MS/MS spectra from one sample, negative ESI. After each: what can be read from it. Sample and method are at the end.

dict(spectrum_id="S1", pepmass=475.1610, z="1-", peakList=[(59.0137,520,"C2H3O2-"),(87.0086,375,"C3H3O3-"),(99.9260,29),(116.9284,75),(190.0637,49),(222.0524,38),(283.0972,49,"C17H15O4-"),(297.0786,28),(309.0762,94),(313.1108,24),(322.0845,42),(323.0923,296,"C19H15O5-"),(324.1009,157,"C19H16O5-•"),(327.0876,716,"C18H15O6-"),(338.1157,126,"C20H18O5-•"),(339.0871,936,"C19H15O6-"),(339.1238,111,"C20H19O5-"),(342.1105,855,"C19H18O6-•"),(354.1110,288,"C20H18O6-•"),(357.1346,999,"C20H21O6-"),(369.1340,850,"C21H21O6-"),(475.1624,199,"C24H27O10- (precursor)")])
Result: C24H27O10-; most likely C23H26O8 as [M+HCOO]-. No structure assigned. Collision energy 27.5.
Possible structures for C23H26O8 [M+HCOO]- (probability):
COc1cc(C2Oc3c(OC)cc(C=CCO)cc3C2COC(C)=O)cc(OC)c1O (in silico) (0.12)
other (0.88)

dict(spectrum_id="S2", pepmass=475.1255, z="1-", peakList=[(59.0138,339,"C2H3O2-"),(71.0137,80,"C3H3O2-"),(89.0244,34),(96.9600,56),(101.0244,63,"C4H5O3-"),(105.0347,33),(113.0244,43,"C5H5O3-"),(119.0500,308,"C8H7O-"),(138.0317,39),(145.0297,52,"C9H5O2-"),(149.0243,250,"C8H5O3-"),(153.0556,205,"C8H9O3-"),(163.0397,127,"C9H7O3-"),(193.0139,38),(225.0588,46),(266.0592,63),(267.0648,134),(268.0667,146),(269.0821,999,"C16H13O4-"),(415.2345,89),(431.1311,80),(475.1279,103,"C23H23O11- (precursor)")])
Result: C23H23O11-; most likely C23H24O11 as [M-H]-. No structure assigned. Collision energy 27.5.

dict(spectrum_id="S3", pepmass=475.1819, z="1-", peakList=[(57.0344,385,"C3H5O-"),(59.0137,973,"C2H3O2-"),(64.0947,29),(71.0136,290,"C3H3O2-"),(73.0294,525,"C3H5O2-"),(83.0137,57,"C4H3O2-"),(85.0292,75,"C4H5O2-"),(89.0242,73,"C3H5O3-"),(101.0243,358,"C4H5O3-"),(113.0240,136,"C5H5O3-"),(147.1179,44,"C11H15-"),(163.9536,31),(209.1180,38),(240.2966,35),(264.0636,30),(292.9547,32),(308.2289,28),(329.6959,31),(339.3196,31),(345.1536,47),(415.2349,143),(431.1919,999,"C20H31O10-")])
Result: The ion is C21H31O12-. Collision energy 27.5.

dict(spectrum_id="S4", pepmass=475.1612, z="1-", peakList=[(59.0141,11),(93.0343,61,"C6H5O-"),(119.0502,226,"C8H7O-"),(132.0581,25),(133.0658,344,"C9H9O-"),(145.0294,97,"C9H5O2-"),(145.0659,27),(149.0242,64,"C8H5O3-"),(163.0395,157,"C9H7O3-"),(164.0475,16),(172.9125,12),(175.0397,19),(193.0136,23),(239.1077,999,"C16H15O2-"),(251.1077,470,"C17H15O2-"),(265.0869,15),(269.0826,119,"C16H13O4-"),(269.1183,497,"C17H17O3-"),(295.0987,78,"C18H15O4-"),(313.1082,896,"C18H17O5-"),(355.0668,24),(431.1360,17)])
Result: C24H27O10-; most likely C24H28O10 as [M-H]-. No structure assigned. Collision energy 27.5.

dict(spectrum_id="S5", pepmass=475.1457, z="1-", peakList=[(59.0137,383,"C2H3O2-"),(71.0137,746,"C3H3O2-"),(73.0294,190,"C3H5O2-"),(83.0139,37),(85.0296,229,"C4H5O2-"),(89.0243,221,"C3H5O3-"),(95.0137,32),(96.9597,68),(99.0088,42,"C4H3O3-"),(101.0243,600,"C4H5O3-"),(107.0502,947,"C7H7O-"),(113.0242,420,"C5H5O3-"),(143.0352,38,"C6H7O4-"),(151.0405,38,"C8H7O3-"),(161.0456,265,"C6H9O5-"),(166.0094,39),(178.0326,34),(181.0327,148),(260.2433,32),(340.1273,30),(431.1532,349),(475.1455,999,"C20H27O13- (precursor)")])
Result: The ion is C20H27O13-. Collision energy 27.5.

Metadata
Organism listed for the study: Selaginella moellendorffii
MS platform: Q Exactive
Data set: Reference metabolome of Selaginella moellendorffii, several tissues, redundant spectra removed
